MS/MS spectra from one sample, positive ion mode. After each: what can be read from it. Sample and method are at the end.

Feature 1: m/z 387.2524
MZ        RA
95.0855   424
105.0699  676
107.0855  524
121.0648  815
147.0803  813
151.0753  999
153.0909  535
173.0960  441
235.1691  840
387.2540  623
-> Likely formula C24H34O4 ([M+H]+, ion C24H35O4+). Likely class: Steroids and steroid derivatives. RT 3.8 min.
Peak assignments: 95.0855 C7H11+; 105.0699 C8H9+; 107.0855 C8H11+; 121.0648 C8H9O+; 147.0803 C10H11O+; 151.0753 C9H11O2+; 153.0909 C9H13O2+; 173.0960 C12H13O+; 235.1691 C15H23O2+; 387.2540 C24H35O4+ precursor
Possible structures for C24H34O4 [M+H]+ (probability): 0.17 7alpha-Hydroxy-3-oxochola-1,4-dien-24-oic Acid, CC(CCC(=O)O)C1CCC2C3C(O)CC4=CC(=O)C=CC4(C)C3CCC12C; 0.06 CC12C=CC(=O)C=C1CCC1C2CCC2(C)C(C(CO)CCC(=O)O)CCC12; 0.77 none of these

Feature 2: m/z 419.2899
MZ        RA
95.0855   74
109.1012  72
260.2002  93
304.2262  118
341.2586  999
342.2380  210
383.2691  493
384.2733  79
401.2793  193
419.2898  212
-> Composition C24H39N2O4+; not identified further. RT 3.8 min.
Peak assignments: 95.0855 C7H11+; 109.1012 C8H13+; 260.2002 C17H26NO+; 304.2262 C19H30NO2+; 341.2586 C22H33N2O+; 383.2691 C24H35N2O2+; 401.2793 C24H37N2O3+; 419.2898 C24H39N2O4+ precursor

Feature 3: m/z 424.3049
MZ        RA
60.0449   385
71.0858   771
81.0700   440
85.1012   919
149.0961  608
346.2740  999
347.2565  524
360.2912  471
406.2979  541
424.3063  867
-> Composition C24H42NO5+; not identified further. RT 3.9 min.
Peak assignments: 60.0449 C2H6NO+; 71.0858 C5H11+; 81.0700 C6H9+; 85.1012 C6H13+; 149.0961 C10H13O+; 346.2740 C22H36NO2+; 347.2565 C22H35O3+; 360.2912 C23H38NO2+; 424.3063 C24H42NO5+ precursor

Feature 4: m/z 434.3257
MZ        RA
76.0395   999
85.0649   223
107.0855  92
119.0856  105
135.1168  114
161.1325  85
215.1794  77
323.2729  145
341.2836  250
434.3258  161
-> C26H43NO4, seen as [M+H]+. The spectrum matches Glycolithocholic acid, CC(CCC(=O)NCC(=O)O)C1CCC2C3CCC4CC(O)CCC4(C)C3CCC12C (MSI level 2). (Lipids and lipid-like molecules > Steroids and steroid derivatives). RT 3.9 min.
Peak assignments: 76.0395 C2H6NO2+; 85.0649 C5H9O+; 107.0855 C8H11+; 119.0856 C9H11+; 135.1168 C10H15+; 161.1325 C12H17+; 215.1794 C16H23+; 323.2729 C24H35+; 341.2836 C24H37O+; 434.3258 C26H44NO4+ precursor

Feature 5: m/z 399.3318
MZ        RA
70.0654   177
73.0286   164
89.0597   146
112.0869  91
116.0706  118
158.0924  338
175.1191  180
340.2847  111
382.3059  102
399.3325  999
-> Likely formula C21H42N4O3 ([M+H]+, ion C21H43N4O3+). Likely class: Carboxylic acids and derivatives. RT 3.9 min.
Peak assignments: 70.0654 C4H8N+; 73.0286 C3H5O2+; 112.0869 C5H10N3+; 116.0706 C5H10NO2+; 158.0924 C6H12N3O2+; 175.1191 C6H15N4O2+; 340.2847 C20H38NO3+; 382.3059 C21H40N3O3+; 399.3325 C21H43N4O3+ precursor

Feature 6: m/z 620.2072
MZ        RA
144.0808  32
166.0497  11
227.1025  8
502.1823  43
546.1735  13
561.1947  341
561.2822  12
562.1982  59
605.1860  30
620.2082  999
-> Not annotated. RT 3.9 min.

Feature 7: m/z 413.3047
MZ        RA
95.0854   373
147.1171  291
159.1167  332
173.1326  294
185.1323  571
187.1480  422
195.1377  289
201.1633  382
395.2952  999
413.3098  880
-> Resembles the [M+H-H2O]+ spectrum of 9-acetyl-17-hydroxy-10,14-dimethyl-20-oxahexacyclo[11.9.0.0<2,10>.0<4,9>.0<14, 19>.0<19,21>]docosane (CC(=O)C12CCCCC1CC1C3CC4OC45CC(O)CCC5(C)C3CCC12C, m/z 369.2788); the precursor differs by +C2H4O. Ion formula C27H41O3+. The link is tentative. RT 4.0 min.
Peak assignments: 95.0854 C7H11+; 147.1171 C11H15+; 159.1167 C12H15+; 173.1326 C13H17+; 185.1323 C14H17+; 187.1480 C14H19+; 195.1377 C12H19O2+; 201.1633 C15H21+; 395.2952 C27H39O2+

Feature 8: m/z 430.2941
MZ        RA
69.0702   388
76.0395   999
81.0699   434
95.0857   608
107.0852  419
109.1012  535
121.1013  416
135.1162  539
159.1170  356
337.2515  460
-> Composition C26H40NO4+; not identified further. RT 4.0 min.
Peak assignments: 69.0702 C5H9+; 76.0395 C2H6NO2+; 81.0699 C6H9+; 95.0857 C7H11+; 107.0852 C8H11+; 109.1012 C8H13+; 121.1013 C9H13+; 135.1162 C10H15+; 159.1170 C12H15+; 337.2515 C24H33O+

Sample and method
Source given for the study: environmental samples
MS platform: Q Exactive
Preparation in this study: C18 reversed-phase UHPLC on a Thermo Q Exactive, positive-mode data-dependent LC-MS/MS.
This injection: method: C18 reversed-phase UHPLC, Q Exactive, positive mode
Project: EMP 500 Metabolomics
Keywords: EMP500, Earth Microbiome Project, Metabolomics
